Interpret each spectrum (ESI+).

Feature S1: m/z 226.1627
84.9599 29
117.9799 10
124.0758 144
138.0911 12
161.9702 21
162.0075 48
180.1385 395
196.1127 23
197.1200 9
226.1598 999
Unknown. tR 3.4 min.

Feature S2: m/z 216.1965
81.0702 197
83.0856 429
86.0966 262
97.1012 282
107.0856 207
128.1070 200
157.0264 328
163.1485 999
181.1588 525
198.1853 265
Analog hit: 3-hydroxylauric acid | CCCCCCCCCC(O)CC(=O)O | [M+H]+ | delta -0.9840 | +HN -O. Ion C12H26NO2+, neutral C12H25NO2. The formula is firmer than the structure. tR 3.5 min.
Peak formulas, by exact mass: 81.0702: C6H9+ | 83.0856: C6H11+ | 97.1012: C7H13+ | 107.0856: C8H11+ | 128.1070: C7H14NO+ loss of C5H12O | 163.1485: C12H19+ loss of 2 H2O + NH3 | 181.1588: C12H21O+ loss of H2O + NH3 | 198.1853: C12H24NO+ loss of H2O

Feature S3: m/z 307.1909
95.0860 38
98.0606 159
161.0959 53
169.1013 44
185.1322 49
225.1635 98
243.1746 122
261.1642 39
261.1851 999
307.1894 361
Composition C18H27O4+; not identified further. tR 3.5 min.
Peak formulas, by exact mass: 161.0959: C11H13O+ | 185.1322: C14H17+ | 225.1635: C17H21+ loss of CH6O4 | 243.1746: C17H23O+ loss of CH2O2 + H2O | 261.1851: C17H25O2+ loss of CH2O2 | 307.1894: C18H27O4+ precursor

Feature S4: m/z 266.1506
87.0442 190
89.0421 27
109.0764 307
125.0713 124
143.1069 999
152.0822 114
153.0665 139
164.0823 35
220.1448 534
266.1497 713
Ion formula probably C13H20N3O3+. tR 3.5 min.
Peak formulas, by exact mass: 87.0442: C4H7O2+ | 109.0764: C6H9N2+ | 125.0713: C6H9N2O+ | 143.1069: C8H15O2+ | 152.0822: C7H10N3O+ | 153.0665: C7H9N2O2+ | 220.1448: C12H18N3O+ loss of CH2O2 | 266.1497: C13H20N3O3+ precursor

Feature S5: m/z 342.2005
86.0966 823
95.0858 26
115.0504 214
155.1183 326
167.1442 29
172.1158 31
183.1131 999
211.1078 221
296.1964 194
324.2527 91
Composition C16H28N3O5+; not identified further. tR 3.5 min.
Peak formulas, by exact mass: 86.0966: C5H12N+ | 115.0504: C4H7N2O2+ | 155.1183: C8H15N2O+ | 183.1131: C9H15N2O2+ | 211.1078: C10H15N2O3+ | 296.1964: C15H26N3O3+ loss of CH2O2

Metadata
Source: Amycolatopsis
Mass spectrometer: Q-Exactive
Study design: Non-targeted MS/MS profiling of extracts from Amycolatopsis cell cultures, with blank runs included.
Preparation in this study: Cell culture extracts analysed by LC-MS/MS on a Q-Exactive instrument.
Run details: method: Q-Exactive LC-MS/MS; material: cell culture extract
Study: Amycolatopsis Extracts
Accession: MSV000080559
